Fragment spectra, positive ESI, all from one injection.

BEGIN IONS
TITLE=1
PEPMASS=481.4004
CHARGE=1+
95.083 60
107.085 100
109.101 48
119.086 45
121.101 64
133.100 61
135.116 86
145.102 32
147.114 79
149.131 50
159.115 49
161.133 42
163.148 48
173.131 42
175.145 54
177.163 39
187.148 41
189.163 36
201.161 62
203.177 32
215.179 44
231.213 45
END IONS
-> Ion C31H54NaO2+; neutral C31H54O2, RDBE 5; structure open. Observed at 8.9 min.
Peak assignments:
- 215.179 C16H23+
- 189.163 C14H21+
- 187.148 C14H19+
- 177.163 C13H21+
- 163.148 C12H19+
- 161.133 C12H17+
- 149.131 C11H17+
- 145.102 C11H13+
- 135.116 C10H15+
- 121.101 C9H13+
- 119.086 C9H11+
- 109.101 C8H13+
- 107.085 C8H11+

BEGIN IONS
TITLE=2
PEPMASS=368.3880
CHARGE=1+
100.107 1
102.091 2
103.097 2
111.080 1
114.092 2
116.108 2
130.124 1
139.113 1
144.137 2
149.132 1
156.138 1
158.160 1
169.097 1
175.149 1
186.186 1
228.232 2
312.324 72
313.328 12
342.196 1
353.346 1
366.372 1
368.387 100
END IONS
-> Ion formula C24H50NO+; adduct and structure open. Observed at 9.0 min.
Peak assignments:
- 368.387 C24H50NO+ (precursor)
- 312.324 C20H42NO+

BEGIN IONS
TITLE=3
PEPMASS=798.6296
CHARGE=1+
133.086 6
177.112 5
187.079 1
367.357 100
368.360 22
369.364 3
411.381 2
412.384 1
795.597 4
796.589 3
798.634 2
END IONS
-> C42H88NO12+; most likely C42H84O12 as [M+NH4]+. No structure assigned. Likely class: Fatty Acyls. Observed at 9.1 min.
Structure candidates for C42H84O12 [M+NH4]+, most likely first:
- CCCCCCCCCCCCCCCCCCCCCC(=O)OCCOCCOCCOCCOCCOCCOCCOCCOCCOCCO (in silico): 20%
- not listed: 80%
Peak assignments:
- 798.634 C42H88NO12+ (precursor)
- 367.357 C24H47O2+

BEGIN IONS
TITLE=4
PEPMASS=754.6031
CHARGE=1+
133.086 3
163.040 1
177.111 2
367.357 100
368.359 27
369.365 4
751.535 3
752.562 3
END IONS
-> C40H84NO11+; most likely C40H80O11 as [M+NH4]+. No structure assigned. Observed at 9.1 min.
Structure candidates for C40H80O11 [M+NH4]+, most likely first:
- CCCCCCCCCCCCCCCCCCCCCC(=O)OCCOCCOCCOCCOCCOCCOCCOCCOCCO (in silico): 20%
- not listed: 80%
Peak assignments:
- 367.357 C24H47O2+

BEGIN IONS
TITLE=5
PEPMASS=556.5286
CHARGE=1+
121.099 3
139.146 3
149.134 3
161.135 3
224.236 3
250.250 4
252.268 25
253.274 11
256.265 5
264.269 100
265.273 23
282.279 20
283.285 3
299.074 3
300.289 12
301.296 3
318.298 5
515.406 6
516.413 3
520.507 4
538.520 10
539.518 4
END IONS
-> Ion formula C34H70NO4+; adduct and structure open. Likely class: Sphingolipids. Observed at 9.5 min.
Peak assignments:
- 538.520 C34H68NO3+
- 318.298 C18H40NO3+
- 300.289 C18H38NO2+
- 282.279 C18H36NO+
- 264.269 C18H34N+
- 256.265 C16H34NO+
- 252.268 C17H34N+

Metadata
Sample origin: Actinomycetes
Dataset: T ISH SEVEN STRAIN MODELLING
Repository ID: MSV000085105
